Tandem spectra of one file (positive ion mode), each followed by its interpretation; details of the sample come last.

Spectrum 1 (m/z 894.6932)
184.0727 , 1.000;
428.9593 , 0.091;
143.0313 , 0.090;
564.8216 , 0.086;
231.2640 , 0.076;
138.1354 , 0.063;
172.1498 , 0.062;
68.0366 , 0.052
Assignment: PC 44:4, C52H96NO8P, [M+H]+; phosphatidylcholine by its class-specific fragments. Sum composition; the individual chains are not resolved.
Fragment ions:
184.0727 = C5H15NO4P+

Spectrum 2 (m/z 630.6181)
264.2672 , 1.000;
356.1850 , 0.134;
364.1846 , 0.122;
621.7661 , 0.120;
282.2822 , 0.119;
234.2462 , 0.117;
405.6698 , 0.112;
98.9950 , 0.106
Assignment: Tentative composition C42H80NO2+. Class: Sphingolipids.
Fragment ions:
264.2672 = C18H34N+

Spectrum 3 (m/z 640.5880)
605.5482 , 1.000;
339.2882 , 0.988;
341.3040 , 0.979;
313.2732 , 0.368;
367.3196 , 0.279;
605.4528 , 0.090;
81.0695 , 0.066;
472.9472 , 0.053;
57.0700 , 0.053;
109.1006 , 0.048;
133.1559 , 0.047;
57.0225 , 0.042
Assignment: Lipid: DG 36:1 (C39H74O5, [M+NH4]+).
Fragment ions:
605.5482 = C39H73O4+ loss of H2O + NH3
367.3196 = C23H43O3+
341.3040 = C21H41O3+
339.2882 = C21H39O3+
313.2732 = C19H37O3+
109.1006 = C8H13+
81.0695 = C6H9+
57.0700 = C4H9+

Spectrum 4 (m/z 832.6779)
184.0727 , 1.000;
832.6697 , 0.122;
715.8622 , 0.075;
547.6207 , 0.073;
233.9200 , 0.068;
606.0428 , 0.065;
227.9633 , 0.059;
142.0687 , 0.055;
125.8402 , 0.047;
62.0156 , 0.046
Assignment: Lipid: PC 39:0 (C47H94NO8P, [M+H]+).
Fragment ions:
832.6697 = C47H95NO8P+ precursor
184.0727 = C5H15NO4P+

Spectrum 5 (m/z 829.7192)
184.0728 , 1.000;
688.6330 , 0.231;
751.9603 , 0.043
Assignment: Fragments are those of a sphingomyelin. Mass fits SM 43:1;O2, C48H97N2O6P, as [M+H]+. Only the total of carbons and double bonds is known.
Fragment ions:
688.6330 = C41H87NO4P+
184.0728 = C5H15NO4P+

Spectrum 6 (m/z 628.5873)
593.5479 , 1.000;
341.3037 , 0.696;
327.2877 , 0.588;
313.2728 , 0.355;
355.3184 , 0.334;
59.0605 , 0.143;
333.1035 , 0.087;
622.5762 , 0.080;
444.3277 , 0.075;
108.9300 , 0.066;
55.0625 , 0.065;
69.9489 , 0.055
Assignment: [M+NH4]+ of DG 35:0, C38H74O5 (rule-based lipid annotation).
Fragment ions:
593.5479 = C38H73O4+ loss of H2O + NH3
355.3184 = C22H43O3+
341.3037 = C21H41O3+
327.2877 = C20H39O3+
313.2728 = C19H37O3+

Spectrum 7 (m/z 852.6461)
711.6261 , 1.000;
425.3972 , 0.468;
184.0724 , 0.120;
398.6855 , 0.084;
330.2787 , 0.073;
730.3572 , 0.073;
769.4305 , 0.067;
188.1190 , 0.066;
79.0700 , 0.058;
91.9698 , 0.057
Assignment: Composition C49H91NO8P+; not identified further.
Fragment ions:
711.6261 = C47H83O4+
425.3972 = C27H53O3+
330.2787 = C22H36NO+
184.0724 = C5H15NO4P+

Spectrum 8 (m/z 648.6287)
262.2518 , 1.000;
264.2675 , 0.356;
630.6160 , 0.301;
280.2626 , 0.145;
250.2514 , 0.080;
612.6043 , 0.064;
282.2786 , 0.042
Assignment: Fragments are those of a ceramide. Mass fits Cer 42:2;O2, C42H81NO3, as [M+H]+.
Fragment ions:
630.6160 = C42H80NO2+ loss of H2O
612.6043 = C42H78NO+ loss of 2 H2O
282.2786 = C18H36NO+
280.2626 = C18H34NO+
264.2675 = C18H34N+
262.2518 = C18H32N+
250.2514 = C17H32N+

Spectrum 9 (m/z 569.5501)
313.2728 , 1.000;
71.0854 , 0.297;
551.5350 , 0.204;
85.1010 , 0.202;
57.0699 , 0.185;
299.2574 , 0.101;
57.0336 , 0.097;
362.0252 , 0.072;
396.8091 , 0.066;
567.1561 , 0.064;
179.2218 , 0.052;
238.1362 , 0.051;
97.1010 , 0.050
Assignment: Composition C36H73O4+; not identified further.
Fragment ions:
313.2728 = C19H37O3+
299.2574 = C18H35O3+
97.1010 = C7H13+
85.1010 = C6H13+
71.0854 = C5H11+
57.0699 = C4H9+
57.0336 = C3H5O+

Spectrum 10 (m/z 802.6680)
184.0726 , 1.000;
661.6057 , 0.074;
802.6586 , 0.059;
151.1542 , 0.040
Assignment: Level 3: PC O-38:1 | C46H92NO7P | [M+H]+. Sum composition; the individual chains are not resolved.
Fragment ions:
802.6586 = C46H93NO7P+ precursor
184.0726 = C5H15NO4P+

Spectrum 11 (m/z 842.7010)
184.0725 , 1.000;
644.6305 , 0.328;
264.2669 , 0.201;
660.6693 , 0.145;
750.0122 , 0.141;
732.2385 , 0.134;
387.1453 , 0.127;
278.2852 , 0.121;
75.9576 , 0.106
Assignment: Level 4: C49H97NO7P+.
Fragment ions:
644.6305 = C43H82NO2+
264.2669 = C18H34N+
184.0725 = C5H15NO4P+

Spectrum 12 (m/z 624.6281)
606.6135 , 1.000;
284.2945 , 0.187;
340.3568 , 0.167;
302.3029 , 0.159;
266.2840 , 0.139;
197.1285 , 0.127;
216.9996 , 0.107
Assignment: C40H81NO3, seen as [M+H]+: Cer 40:0;O2. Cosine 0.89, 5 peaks.
Fragment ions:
340.3568 = C22H46NO+
284.2945 = C18H38NO+
266.2840 = C18H36N+

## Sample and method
Species: Homo sapiens
Instrument: Thermo Q Exactive Orbitrap
Preparation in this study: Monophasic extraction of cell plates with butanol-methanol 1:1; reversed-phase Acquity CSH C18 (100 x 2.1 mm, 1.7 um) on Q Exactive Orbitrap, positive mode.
Strain: CWR22res
Genotype: empty vector control
Material: prostate cancer cells
Extract: butanol-methanol 1:1
Sample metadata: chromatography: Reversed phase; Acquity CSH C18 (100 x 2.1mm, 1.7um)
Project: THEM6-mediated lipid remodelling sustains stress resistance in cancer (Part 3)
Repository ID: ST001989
